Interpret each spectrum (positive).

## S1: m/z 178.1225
81.0704(23) (C6H9+ (loss of C5H7NO))
95.0497(3)
95.0859(7) (C7H11+ (loss of C4H5NO))
105.0338(100) (C7H5O+ (loss of C4H11N))
119.0494(5) (C8H7O+ (loss of C3H9N))
137.1323(3)
178.1225(82) (precursor)
Identity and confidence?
Ion formula C11H16NO+; adduct and structure open. Retention 6.7 min.

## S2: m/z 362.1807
85.0289(9) (C4H5O2+)
99.0443(4)
111.0444(6) (C6H7O2+)
127.0391(7) (C6H7O3+)
145.0495(100) (C6H9O4+)
199.0964(28) (C10H15O4+ (loss of C6H13NO4))
217.1069(19) (C10H17O5+ (loss of C6H11NO3))
309.1338(8) (C16H21O6+ (loss of 2 H2O + NH3))
327.1460(6)
345.1568(6)
Best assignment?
Likely formula C16H24O8 ([M+NH4]+, ion C16H28NO8+). Retention 6.3 min.

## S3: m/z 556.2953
83.0497(6) (C5H7O+)
101.0601(3)
111.0443(22) (C6H7O2+)
127.0754(4)
129.0547(7) (C6H9O3+)
155.0702(100) (C8H11O3+)
173.0808(47) (C8H13O4+)
199.0966(6) (C10H15O4+)
217.1069(84) (C10H17O5+)
261.1331(24) (C12H21O6+)
389.1809(6)
433.2067(40)
477.2334(6) (C22H37O11+ (loss of C2H9NO2))
What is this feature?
Likely formula C24H42O13 ([M+NH4]+, ion C24H46NO13+). Class: Carboxylic acids and derivatives. Retention 6.2 min.
Structure candidates for C24H42O13 [M+NH4]+, most likely first: 0.18 O=C(CCCCC(=O)OCCOCCOC(=O)CCCCC(=O)OCCOCCO)OCCOCCO (in silico) | 0.82 not listed

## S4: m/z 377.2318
133.1012(16) (C10H13+)
173.1324(17) (C13H17+)
183.1166(13) (C14H15+ (loss of C8H18O5))
185.1322(15) (C14H17+ (loss of C8H16O5))
187.1478(13) (C14H19+ (loss of C8H14O5))
197.1324(79) (C15H17+ (loss of C7H16O5))
201.1274(16) (C14H17O+ (loss of C8H16O4))
211.1480(18) (C16H19+ (loss of C6H14O5))
213.1273(31) (C15H17O+ (loss of C7H16O4))
215.1429(54) (C15H19O+ (loss of C7H14O4))
229.1585(16) (C16H21O+ (loss of C6H12O4))
239.1426(13)
239.1794(39) (C18H23+ (loss of C4H10O5))
257.1538(32) (C17H21O2+ (loss of C5H12O3))
257.1899(100) (C18H25O+ (loss of C4H8O4))
281.1899(23) (C20H25O+ (loss of C2H8O4))
299.2001(56)
377.2312(33) (precursor)
What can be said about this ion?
Likely formula C22H32O5 ([M+H]+, ion C22H33O5+). Retention 6.6 min.

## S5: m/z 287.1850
83.0497(23) (C5H7O+)
101.0601(56) (C5H9O2+ (loss of C10H18O3))
111.0443(88) (C6H7O2+ (loss of C9H20O3))
129.0547(78) (C6H9O3+ (loss of C9H18O2))
133.1011(4) (C10H13+ (loss of C5H14O5))
147.0651(41) (C6H11O4+ (loss of C9H16O))
151.1115(3)
179.1067(5)
183.1016(4) (C10H15O3+ (loss of C5H12O2))
197.1173(6) (C11H17O3+ (loss of C4H10O2))
201.1117(4) (C10H17O4+ (loss of C5H10O))
215.1275(8) (C11H19O4+ (loss of C4H8O))
242.1748(5)
243.1588(8) (C13H23O4+ (loss of C2H4O))
287.1853(100) (precursor)
What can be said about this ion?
Ion formula C15H27O5+; adduct and structure open. Retention 6.4 min.

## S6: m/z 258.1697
88.0399(3)
111.0807(59) (C7H11O+ (loss of C6H13NO3))
113.0600(100) (C6H9O2+ (loss of C7H15NO2))
121.1013(7) (C9H13+ (loss of C4H11NO4))
142.1590(5)
177.1273(13) (C12H17O+ (loss of CH7NO3))
184.2059(3)
195.1380(12) (C12H19O2+ (loss of CH5NO2))
202.2166(4)
205.1223(13) (C13H17O2+ (loss of 2 H2O + NH3))
223.1327(44) (C13H19O3+ (loss of H2O + NH3))
241.1433(43) (C13H21O4+ (loss of NH3))
Best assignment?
Ion formula C13H24NO4+; adduct and structure open. Class: Lactones. Retention 6.4 min.

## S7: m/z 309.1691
119.0856(27) (C9H11+ (loss of C8H14O5))
123.0807(33) (C8H11O+ (loss of C9H14O4))
133.1012(28) (C10H13+ (loss of C7H12O5))
143.0856(21) (C11H11+ (loss of C6H14O5))
145.1011(44) (C11H13+ (loss of C6H12O5))
157.1011(28) (C12H13+ (loss of C5H12O5))
159.1167(29) (C12H15+ (loss of C5H10O5))
185.1325(26) (C14H17+ (loss of C3H8O5))
189.0909(21) (C12H13O2+ (loss of C5H12O3))
191.1064(23) (C12H15O2+ (loss of C5H10O3))
217.0859(24)
227.1429(42) (C16H19O+ (loss of CH6O4))
231.1018(24) (C14H15O3+ (loss of C3H10O2))
245.1535(77) (C16H21O2+ (loss of CH2O2 + H2O))
255.1376(44) (C17H19O2+ (loss of 3 H2O))
273.1484(100) (C17H21O3+ (loss of 2 H2O))
291.1592(48) (C17H23O4+ (loss of H2O))
309.1679(52) (precursor)
What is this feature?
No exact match. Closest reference: 5,8-Dihydroxy-3,5,8-trimethyl-4a,5,6,7,7a,8,9,9a-octahydroazuleno[6,5-b]furan-2(4H)-one, CC1=C2CC3C(CCC3(C)O)C(C)(O)CC2OC1=O ([M+H]+ 267.1591), shifted by +42.0106 (+C2H2O). Ion C17H25O5+, neutral C17H24O5. Treat the relationship as a lead only. Retention 6.4 min.

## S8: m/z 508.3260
87.0447(6) (C4H7O2+)
89.0603(26)
93.0705(10) (C7H9+)
95.0496(5) (C6H7O+)
107.0862(6) (C8H11+)
110.0967(46) (C7H12N+)
119.0860(5) (C9H11+)
133.0858(15)
133.1020(5) (C10H13+)
177.1124(5)
185.0970(5) (C13H13O+)
427.1769(8)
434.3275(8) (C26H44NO4+ (loss of C2H2O3))
455.2133(5)
472.3056(12) (C28H42NO5+ (loss of 2 H2O))
473.1769(7)
490.3165(48) (C28H44NO6+ (loss of H2O))
508.3289(100) (precursor)
What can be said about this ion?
Ion formula C28H46NO7+; adduct and structure open. Retention 6.3 min.

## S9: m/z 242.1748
81.0704(21) (C6H9+ (loss of C7H15NO3))
93.0703(9) (C7H9+ (loss of C6H15NO3))
95.0860(30) (C7H11+ (loss of C6H13NO3))
105.0702(14) (C8H9+ (loss of C5H15NO3))
119.0857(24) (C9H11+ (loss of C4H13NO3))
121.1014(11) (C9H13+ (loss of C4H11NO3))
123.0806(17) (C8H11O+ (loss of C5H13NO2))
133.1012(20) (C10H13+ (loss of C3H11NO3))
135.1168(12) (C10H15+ (loss of C3H9NO3))
137.1325(15) (C10H17+ (loss of C3H7NO3))
147.1167(11) (C11H15+ (loss of C2H9NO3))
161.1324(100) (C12H17+ (loss of CH7NO3))
171.1168(24) (C13H15+ (loss of H9NO3))
179.1429(60) (C12H19O+ (loss of CH5NO2))
189.1273(42) (C13H17O+ (loss of 2 H2O + NH3))
207.1379(30) (C13H19O2+ (loss of H2O + NH3))
225.1483(27) (C13H21O3+ (loss of NH3))
242.1737(15) (precursor)
Identity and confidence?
Ion formula C13H24NO3+; adduct and structure open. Retention 6.4 min.

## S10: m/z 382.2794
97.0652(24) (C6H9O+)
115.0756(100) (C6H11O2+)
117.0913(34) (C6H13O2+)
173.1174(6) (C9H17O3+)
175.1330(10) (C9H19O3+)
231.1585(8)
233.1747(3)
301.1434(6)
301.1802(4)
319.1540(5)
329.1382(5)
329.1753(6)
347.1489(9)
347.1861(7)
365.1596(8)
365.1974(3)
What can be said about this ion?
Likely formula C18H36O7 ([M+NH4]+, ion C18H40NO7+). Class: Organooxygen compounds. Retention 6.4 min.
Structure candidates for C18H36O7 [M+NH4]+, most likely first: 0.07 CC(O)COC(C)COC(C)COC(C)COC(C)COCC1CO1 (in silico) | 0.04 CC(O)COC(C)COCC(C)OCC(C)OCC1COC(C)(C)O1 | 0.03 CC(=O)COCC(C)OCC(C)OCC(C)OCC(C)OCC(C)O (in silico) | 0.86 not listed

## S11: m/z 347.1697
83.0497(10) (C5H7O+)
101.0601(45) (C5H9O2+)
111.0443(68) (C6H7O2+)
129.0547(86) (C6H9O3+)
147.0651(61) (C6H11O4+)
183.1015(18) (C10H15O3+ (loss of C6H12O5))
201.1120(100) (C10H17O4+ (loss of C6H10O4))
Which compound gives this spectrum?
Likely formula C16H26O8 ([M+H]+, ion C16H27O8+). Retention 6.5 min.
Structure candidates for C16H26O8 [M+H]+, most likely first: 0.46 6-[4-(5-carboxypentanoyloxy)butoxy]-6-oxohexanoic acid, O=C(O)CCCCC(=O)OCCCCOC(=O)CCCCC(=O)O | 0.15 6-[3-(5-carboxypentanoyloxy)butoxy]-6-oxohexanoic acid, CC(CCOC(=O)CCCCC(=O)O)OC(=O)CCCCC(=O)O | 0.05 CC(COC(=O)CCCCC(=O)O)COC(=O)CCCCC(=O)O | 0.34 not listed

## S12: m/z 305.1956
83.0497(15) (C5H7O+)
101.0601(71) (C5H9O2+)
105.0914(4) (C5H13O2+)
111.0443(85) (C6H7O2+ (loss of C9H22O4))
129.0547(99) (C6H9O3+ (loss of C9H20O3))
147.0651(87) (C6H11O4+ (loss of C9H18O2))
179.1065(4)
197.1171(6)
201.1118(8) (C10H17O4+ (loss of C5H12O2))
215.1277(100) (C11H19O4+ (loss of C4H10O2))
233.1380(4) (C11H21O5+ (loss of C4H8O))
287.1861(26) (C15H27O5+ (loss of H2O))
Best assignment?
Likely formula C15H28O6 ([M+H]+, ion C15H29O6+). Class: Fatty Acyls. Retention 6.5 min.
Structure candidates for C15H28O6 [M+H]+, most likely first: 0.09 CC(C)(CO)COC(=O)CCCCC(=O)OCCCCO (in silico) | 0.06 O=C(CCCCC(=O)OCCCCCO)OCCCCO (in silico) | 0.85 not listed

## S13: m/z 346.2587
76.0399(100) (C2H6NO2+)
81.0705(21) (C6H9+)
93.0704(10) (C7H9+)
95.0860(34) (C7H11+)
107.0860(10) (C8H11+)
109.1014(19) (C8H13+)
121.1014(16) (C9H13+)
123.1171(8) (C9H15+)
133.1013(11) (C10H13+)
135.1169(15) (C10H15+)
147.1166(9) (C11H15+ (loss of C7H21NO5))
161.1326(8) (C12H17+ (loss of C6H19NO5))
217.1950(22) (C16H25+ (loss of C2H11NO5))
230.1386(74) (C11H20NO4+ (loss of C7H16O))
235.2056(24) (C16H27O+ (loss of C2H9NO4))
286.2014(14) (C15H28NO4+ (loss of C3H8O))
310.2373(49) (C18H32NO3+ (loss of 2 H2O))
328.2473(10)
Best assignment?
Likely formula C18H35NO5 ([M+H]+, ion C18H36NO5+). Class: Carboxylic acids and derivatives. Retention 6.7 min.

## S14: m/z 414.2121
255.1384(18) (C17H19O2+ (loss of C3H13NO6))
269.1543(22) (C18H21O2+ (loss of C2H11NO6))
273.1483(21) (C17H21O3+ (loss of C3H11NO5))
287.1642(24) (C18H23O3+ (loss of C2H9NO5))
301.1435(26) (C18H21O4+ (loss of C2H11NO4))
305.1749(20) (C18H25O4+ (loss of C2H7NO4))
315.1591(53) (C19H23O4+ (loss of CH9NO4))
319.1544(26) (C18H23O5+ (loss of C2H9NO3))
333.1326(20)
333.1697(66) (C19H25O5+ (loss of CH7NO3))
343.1540(32) (C20H23O5+ (loss of H9NO3))
351.1438(19) (C18H23O7+ (loss of C2H9NO))
351.1808(35) (C19H27O6+ (loss of CH5NO2))
361.1644(74) (C20H25O6+ (loss of 2 H2O + NH3))
361.2024(18)
379.1369(22)
379.1756(100) (C20H27O7+ (loss of H2O + NH3))
397.1896(37)
Identity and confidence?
Likely formula C20H28O8 ([M+NH4]+, ion C20H32NO8+). Retention 6.3 min.

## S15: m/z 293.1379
101.0601(36) (C5H9O2+ (loss of C11H12O3))
119.0858(11) (C9H11+ (loss of C7H10O5))
123.0805(14) (C8H11O+ (loss of C8H10O4))
131.0854(11) (C10H11+ (loss of C6H10O5))
145.1009(15) (C11H13+ (loss of C5H8O5))
149.0233(100) (C8H5O3+ (loss of C8H16O2))
159.1167(15) (C12H15+ (loss of C4H6O5))
173.0959(14) (C12H13O+ (loss of C4H8O4))
173.1327(12) (C13H17+ (loss of C3H4O5))
175.0754(40) (C11H11O2+ (loss of C5H10O3))
187.1116(12) (C13H15O+ (loss of C3H6O4))
203.0704(30) (C12H11O3+ (loss of C4H10O2))
229.1221(16) (C15H17O2+ (loss of CH2O2 + H2O))
247.1326(16) (C15H19O3+ (loss of CH2O2))
257.1541(14)
275.1280(27) (C16H19O4+ (loss of H2O))
275.1645(25)
293.1376(51) (precursor)
Identity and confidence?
Ion formula C16H21O5+; adduct and structure open. Retention 6.4 min.

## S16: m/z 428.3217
87.0445(11) (C4H7O2+)
103.0757(63) (C5H11O2+)
115.0757(12) (C6H11O2+)
117.0912(100) (C6H13O2+)
161.1172(21) (C8H17O3+)
175.1332(35) (C9H19O3+)
301.1756(9)
329.1749(24)
333.1334(9)
347.1503(16)
347.1839(17)
357.1697(11)
365.1546(9)
365.1994(11)
375.1805(26)
393.1455(23)
393.1970(28)
411.2933(20)
Identity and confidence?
Likely formula C20H42O8 ([M+NH4]+, ion C20H46NO8+). Retention 6.4 min.

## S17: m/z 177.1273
91.0545(27) (C7H7+ (loss of C5H10O))
93.0704(33) (C7H9+ (loss of C5H8O))
105.0703(27) (C8H9+ (loss of C4H8O))
107.0859(52) (C8H11+ (loss of C4H6O))
117.0701(14) (C9H9+ (loss of C3H8O))
119.0857(80) (C9H11+ (loss of C3H6O))
121.0652(13) (C8H9O+ (loss of C4H8))
121.1014(53) (C9H13+ (loss of C3H4O))
131.0856(67) (C10H11+ (loss of C2H6O))
133.1014(29) (C10H13+ (loss of C2H4O))
135.0806(19) (C9H11O+ (loss of C3H6))
135.1169(61) (C10H15+ (loss of C2H2O))
149.0231(28)
149.0968(20) (C10H13O+ (loss of C2H4))
149.1328(27) (C11H17+ (loss of CO))
159.0805(22)
159.1168(76) (C12H15+ (loss of H2O))
177.1270(100) (precursor)
Identity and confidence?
Ion formula C12H17O+; adduct and structure open. Retention 6.7 min.

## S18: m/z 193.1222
85.0653(26) (C5H9O+ (loss of C7H8O))
91.0546(17) (C7H7+ (loss of C5H10O2))
93.0704(21) (C7H9+ (loss of C5H8O2))
95.0859(20) (C7H11+ (loss of C5H6O2))
105.0702(33) (C8H9+ (loss of C4H8O2))
107.0858(45) (C8H11+ (loss of C4H6O2))
109.0651(39) (C7H9O+ (loss of C5H8O))
119.0857(56) (C9H11+ (loss of C3H6O2))
133.1012(70) (C10H13+ (loss of C2H4O2))
135.0804(85) (C9H11O+ (loss of C3H6O))
135.1168(100) (C10H15+ (loss of C2H2O2))
147.1167(59) (C11H15+ (loss of CH2O2))
151.1116(75) (C10H15O+ (loss of C2H2O))
165.1273(19) (C11H17O+ (loss of CO))
175.1117(46) (C12H15O+ (loss of H2O))
175.1481(60)
176.0704(24)
193.1220(75) (precursor)
Identity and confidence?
Ion formula C12H17O2+; adduct and structure open. Retention 6.3 min.

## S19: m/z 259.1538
83.0861(17) (C6H11+ (loss of C7H12O5))
93.0703(11) (C7H9+ (loss of C6H14O5))
97.1016(69) (C7H13+ (loss of C6H10O5))
107.0859(32) (C8H11+ (loss of C5H12O5))
111.0807(19) (C7H11O+ (loss of C6H12O4))
112.0840(13)
113.0600(30) (C6H9O2+ (loss of C7H14O3))
114.0633(21)
125.0962(100) (C8H13O+ (loss of C5H10O4))
135.0805(19) (C9H11O+ (loss of C4H12O4))
153.0909(15) (C9H13O2+ (loss of C4H10O3))
171.1015(19) (C9H15O3+ (loss of C4H8O2))
189.1121(33) (C9H17O4+ (loss of C4H6O))
203.1276(40) (C10H19O4+ (loss of C3H4O))
224.1362(22)
241.1240(15)
242.1466(19)
259.1541(33) (precursor)
Best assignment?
Ion formula C13H23O5+; adduct and structure open. Retention 6.4 min.

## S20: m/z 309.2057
93.0703(20) (C7H9+)
95.0859(29) (C7H11+)
97.0653(26) (C6H9O+)
107.0859(14) (C8H11+)
111.0807(100) (C7H11O+ (loss of C11H18O3))
113.0964(31)
119.0856(16) (C9H11+ (loss of C9H18O4))
133.1011(15) (C10H13+ (loss of C8H16O4))
135.1170(16)
137.0961(38) (C9H13O+ (loss of C9H16O3))
139.0754(14)
155.1066(77) (C9H15O2+ (loss of C9H14O2))
215.1431(14) (C15H19O+ (loss of C3H10O3))
273.1847(15) (C18H25O2+ (loss of 2 H2O))
277.1377(19)
291.1593(17)
291.1953(44) (C18H27O3+ (loss of H2O))
309.2090(61) (precursor)
Identity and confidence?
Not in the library, but it fragments like 6,7-bis(hydroxymethyl)-4,9a-dimethyl-2,7,8,9-tetrahydro-1H-benzo[7]annulen-3-one (CC1=C2C=C(CO)C(CO)CCC2(C)CCC1=O) offset by +58.0419 = +C3H6O. That gives C18H28O4 ([M+H]+). The scaffold is a hypothesis. Retention 6.6 min.

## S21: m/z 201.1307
77.0061(5) (C2H5OS+ (loss of C9H16))
81.0705(10) (C6H9+ (loss of C5H12OS))
83.0861(2) (C6H11+ (loss of C5H10OS))
91.0216(1)
93.0703(1) (C7H9+ (loss of C4H12OS))
95.0860(26) (C7H11+ (loss of C4H10OS))
101.0601(2)
109.1014(7) (C8H13+ (loss of C3H8OS))
111.0444(3)
123.1170(1)
125.1325(2) (C9H17+ (loss of C2H4OS))
128.1435(4)
129.0547(2)
145.1011(1)
147.0655(1)
151.1481(24) (C11H19+ (loss of H2OS))
173.0959(1)
201.1306(100) (precursor)
Best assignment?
Ion formula C11H21OS+; adduct and structure open. Retention 6.7 min.

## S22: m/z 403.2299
313.2000(4) (C15H30NaO5+ (loss of C3H6O3))
331.2087(72) (C15H32NaO6+ (loss of C3H4O2))
385.1588(3)
385.2074(3)
403.2291(100) (precursor)
What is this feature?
Likely formula C18H36O8 ([M+Na]+, ion C18H36NaO8+). Class: Carboxylic acids and derivatives. Retention 6.4 min.
Structure candidates for C18H36O8 [M+Na]+, most likely first: 0.27 CCC(C)COCCOCCOCCOCCOCCOCCC(=O)O | 0.22 CCCCCOCCOCCOCCOCCOCCOCCC(=O)O | 0.05 CC(O)COC(C)COC(C)COC(C)COC(C)COCCC(=O)O | 0.46 not listed

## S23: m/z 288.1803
85.0654(27) (C5H9O+)
93.0703(39) (C7H9+ (loss of C7H17NO5))
95.0860(43) (C7H11+ (loss of C7H15NO5))
97.0653(62) (C6H9O+ (loss of C8H17NO4))
99.0445(95) (C5H7O2+ (loss of C9H19NO3))
100.0761(79)
101.0601(68) (C5H9O2+ (loss of C9H17NO3))
107.0861(23) (C8H11+ (loss of C6H15NO5))
109.0651(29) (C7H9O+ (loss of C7H17NO4))
111.0808(70) (C7H11O+ (loss of C7H15NO4))
113.0600(47) (C6H9O2+ (loss of C8H17NO3))
123.0807(39) (C8H11O+ (loss of C6H15NO4))
125.0962(26) (C8H13O+ (loss of C6H13NO4))
153.0910(100) (C9H13O2+ (loss of C5H13NO3))
193.1225(34) (C12H17O2+ (loss of C2H9NO3))
207.1378(22) (C13H19O2+ (loss of CH7NO3))
253.1438(39) (C14H21O4+ (loss of H2O + NH3))
271.1547(38) (C14H23O5+ (loss of NH3))
Identity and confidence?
Ion formula C14H26NO5+; adduct and structure open. Retention 6.6 min.

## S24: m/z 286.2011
107.0859(21) (C8H11+ (loss of C7H17NO4))
119.0858(17) (C9H11+ (loss of C6H17NO4))
121.1013(20) (C9H13+ (loss of C6H15NO4))
123.0806(100) (C8H11O+ (loss of C7H17NO3))
133.1011(25) (C10H13+ (loss of C5H15NO4))
139.0752(25) (C8H11O2+ (loss of C7H17NO2))
163.1117(19)
173.1324(76) (C13H17+ (loss of C2H11NO4))
177.0907(23)
191.1066(22) (C12H15O2+ (loss of C3H13NO2))
193.1223(21) (C12H17O2+ (loss of C3H11NO2))
215.1428(26) (C15H19O+ (loss of H9NO3))
226.1799(89) (C13H24NO2+ (loss of C2H4O2))
233.1535(77) (C15H21O2+ (loss of 2 H2O + NH3))
251.1272(37)
251.1635(23)
268.2064(39)
269.1376(25)
Which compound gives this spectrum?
Ion formula C15H28NO4+; adduct and structure open. Retention 6.7 min.

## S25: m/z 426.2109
99.0445(43) (C5H7O2+)
105.0702(21) (C8H9+)
229.1222(22) (C15H17O2+ (loss of C6H15NO6))
285.1484(28) (C18H21O3+ (loss of C3H11NO5))
299.1641(36) (C19H23O3+ (loss of C2H9NO5))
317.1748(25) (C19H25O4+ (loss of C2H7NO4))
327.1591(54) (C20H23O4+ (loss of CH9NO4))
345.1326(24)
345.1696(85) (C20H25O5+ (loss of CH7NO3))
355.1528(35)
363.1432(28)
363.1808(42) (C20H27O6+ (loss of CH5NO2))
373.1643(80) (C21H25O6+ (loss of 2 H2O + NH3))
391.1361(31)
391.1767(100) (C21H27O7+ (loss of H2O + NH3))
409.1462(25)
409.1912(55)
426.2149(40) (precursor)
Best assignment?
Likely formula C21H28O8 ([M+NH4]+, ion C21H32NO8+). Retention 6.2 min.

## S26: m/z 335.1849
107.0857(20) (C8H11+)
121.1015(17) (C9H13+)
133.1011(19) (C10H13+)
145.1013(20) (C11H13+ (loss of C8H14O5))
157.1010(18) (C12H13+ (loss of C7H14O5))
159.1169(16) (C12H15+ (loss of C7H12O5))
171.1172(15) (C13H15+ (loss of C6H12O5))
201.1277(18) (C14H17O+ (loss of C5H10O4))
229.1219(15) (C15H17O2+ (loss of C4H10O3))
243.1375(20) (C16H19O2+ (loss of C3H8O3))
271.1333(26) (C17H19O3+ (loss of C2H8O2))
271.1692(27) (C18H23O2+ (loss of CH2O2 + H2O))
289.1440(21) (C17H21O4+ (loss of C2H6O))
299.1274(15)
299.1644(26) (C19H23O3+ (loss of 2 H2O))
317.1379(24)
317.1750(45) (C19H25O4+ (loss of H2O))
335.1844(100) (precursor)
Annotation?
Ion formula C19H27O5+; adduct and structure open. Retention 6.5 min.

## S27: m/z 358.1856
98.0604(94) (C5H8NO+)
107.0858(25) (C8H11+)
119.0856(24) (C9H11+)
144.0655(75) (C6H10NO3+)
212.1281(66) (C11H18NO3+ (loss of C6H10O4))
230.1388(71) (C11H20NO4+ (loss of C6H8O3))
231.1380(36) (C15H19O2+ (loss of C2H9NO5))
249.1483(24) (C15H21O3+ (loss of C2H7NO4))
259.1335(37) (C16H19O3+ (loss of CH9NO4))
277.1438(81) (C16H21O4+ (loss of CH7NO3))
277.1797(28)
295.1541(43) (C16H23O5+ (loss of CH5NO2))
305.1383(62) (C17H21O5+ (loss of 2 H2O + NH3))
305.1751(50)
323.1487(86) (C17H23O6+ (loss of H2O + NH3))
323.1850(36)
340.1758(100) (C17H26NO6+ (loss of H2O))
341.1597(33) (C17H25O7+ (loss of NH3))
Best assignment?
Ion formula C17H28NO7+; adduct and structure open. Retention 6.3 min.

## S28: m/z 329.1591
83.0497(18) (C5H7O+)
101.0601(77) (C5H9O2+)
111.0444(97) (C6H7O2+)
129.0547(100) (C6H9O3+)
147.0652(57) (C6H11O4+ (loss of C10H14O3))
183.1016(22) (C10H15O3+ (loss of C6H10O4))
201.1121(87) (C10H17O4+ (loss of C6H8O3))
What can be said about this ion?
Ion formula C16H25O7+; adduct and structure open. Retention 6.5 min.
Structure candidates for C16H26O8 [M+H-H2O]+, most likely first: 0.31 6-[4-(5-carboxypentanoyloxy)butoxy]-6-oxohexanoic acid, O=C(O)CCCCC(=O)OCCCCOC(=O)CCCCC(=O)O | 0.12 6-[3-(5-carboxypentanoyloxy)butoxy]-6-oxohexanoic acid, CC(CCOC(=O)CCCCC(=O)O)OC(=O)CCCCC(=O)O | 0.12 CC(COC(=O)CCCCC(=O)O)COC(=O)CCCCC(=O)O | 0.45 not listed

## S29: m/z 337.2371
109.1015(31) (C8H13+)
127.1119(100) (C8H15O+)
131.0856(37) (C10H11+)
143.0854(37) (C11H11+ (loss of C9H22O4))
157.1012(59) (C12H13+ (loss of C8H20O4))
159.1168(39) (C12H15+ (loss of C8H18O4))
171.1167(52) (C13H15+ (loss of C7H18O4))
173.1324(33) (C13H17+ (loss of C7H16O4))
175.1116(23) (C12H15O+ (loss of C8H18O3))
183.1168(29) (C14H15+ (loss of C6H18O4))
185.1323(33) (C14H17+ (loss of C6H16O4))
197.1325(28)
215.1429(52)
241.1953(26) (C18H25+ (loss of C2H8O4))
273.1488(25)
283.2054(39) (C20H27O+ (loss of 3 H2O))
301.2138(29)
319.1543(32)
What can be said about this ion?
Ion formula C20H33O4+; adduct and structure open. Retention 6.6 min.

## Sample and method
Source given for the study: environmental samples
Instrument: Q Exactive
Preparation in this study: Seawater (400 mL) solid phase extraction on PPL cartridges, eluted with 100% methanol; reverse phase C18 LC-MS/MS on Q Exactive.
Material: seawater dissolved organic matter
Setting: reef
Method: C18 reverse phase, Q Exactive
Extract: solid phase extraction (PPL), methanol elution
Depth (m): 10
Title: DOM samples from Aruba 2019
MassIVE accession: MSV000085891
